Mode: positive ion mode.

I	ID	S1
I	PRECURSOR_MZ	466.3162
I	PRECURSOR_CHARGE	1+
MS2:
61.040 / 212
76.040 / 319 C2H6NO2+
81.070 / 135 C6H9+
95.085 / 156 C7H11+
107.085 / 150 C8H11+
109.101 / 174 C8H13+
114.066 / 261
133.101 / 145 C10H13+
145.101 / 125 C11H13+
148.004 / 848
158.081 / 129 C7H12NO3+
165.091 / 140 C10H13O2+
169.122 / 140 C10H17O2+
209.132 / 243 C16H17+
213.164 / 128 C16H21+
227.143 / 193 C16H19O+
290.177 / 132
319.242 / 461 C24H31+
323.161 / 137
337.252 / 667 C24H33O+
412.285 / 999 C26H38NO3+ (3 H2O lost)
448.177 / 338
ID: [M+H]+ of C26H43NO6: glycocholic acid, CC(CCC(=O)NCC(=O)O)C1CCC2C3C(O)CC4CC(O)CCC4(C)C3CC(O)C12C, or an isomer much like it. Class: Steroids and steroid derivatives. tR 3.9 min.
Possible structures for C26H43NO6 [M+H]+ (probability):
- glycocholic acid, CC(CCC(=O)NCC(=O)O)C1CCC2C3C(O)CC4CC(O)CCC4(C)C3CC(O)C12C 12%
- CC(CCC(=O)NCC(=O)O)C1CCC2C3(O)CCC4CC(O)CCC4(C)C3CC(O)C12C 6%
- something else 82%

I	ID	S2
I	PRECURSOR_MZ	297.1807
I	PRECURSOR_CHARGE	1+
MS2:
61.040 / 279
67.055 / 103 C5H7+
79.055 / 53 C6H7+
81.070 / 147 C6H9+
83.049 / 47 C5H7O+
83.060 / 87 C4H7N2+
84.044 / 251 C4H6NO+
91.054 / 52 C7H7+
93.070 / 85 C7H9+
101.071 / 114 C4H9N2O+
105.070 / 73 C8H9+
107.086 / 79 C8H11+
109.101 / 99 C8H13+
123.117 / 56 C9H15+
129.066 / 286 C5H9N2O2+
130.050 / 999 C5H8NO3+
133.101 / 127 C10H13+
147.076 / 267 C5H11N2O3+
151.112 / 277 C10H15O+
168.138 / 90 C10H18NO+
297.178 / 87 C15H25N2O4+ precursor
ID: Likely formula C15H24N2O4 ([M+H]+, ion C15H25N2O4+). tR 3.9 min.

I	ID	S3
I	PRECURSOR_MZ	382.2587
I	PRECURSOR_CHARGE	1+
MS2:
60.081 / 226 C3H10N+
79.054 / 77 C6H7+
81.070 / 74 C6H9+
85.028 / 734 C4H5O2+
93.070 / 77 C7H9+
95.086 / 91 C7H11+
97.065 / 49 C6H9O+
105.070 / 60 C8H9+
109.101 / 84 C8H13+
119.086 / 117 C9H11+
121.101 / 59 C9H13+
123.080 / 64 C8H11O+
133.101 / 60 C10H13+
143.086 / 54 C11H11+
144.102 / 89 C7H14NO2+
145.101 / 130 C11H13+
161.132 / 114 C12H17+
163.112 / 66 C11H15O+
185.132 / 167 C14H17+
203.143 / 64 C14H19O+
239.164 / 157 C14H23O3+
382.259 / 999 C21H36NO5+ precursor
ID: Fragments are those of a acylcarnitine. Mass fits CAR 14:3;O, C21H35NO5, as [M+H]+. Only the carbons, unsaturation and extra oxygens of the chain are known. tR 3.9 min.

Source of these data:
Organism: Homo sapiens
Acquired on: Q Exactive
Preparation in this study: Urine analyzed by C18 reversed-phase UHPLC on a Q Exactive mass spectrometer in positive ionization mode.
Method: C18 RP-UHPLC positive mode, Q Exactive
Material: urine
Clinical group: healthy
Study: SEED Grants - - Urine
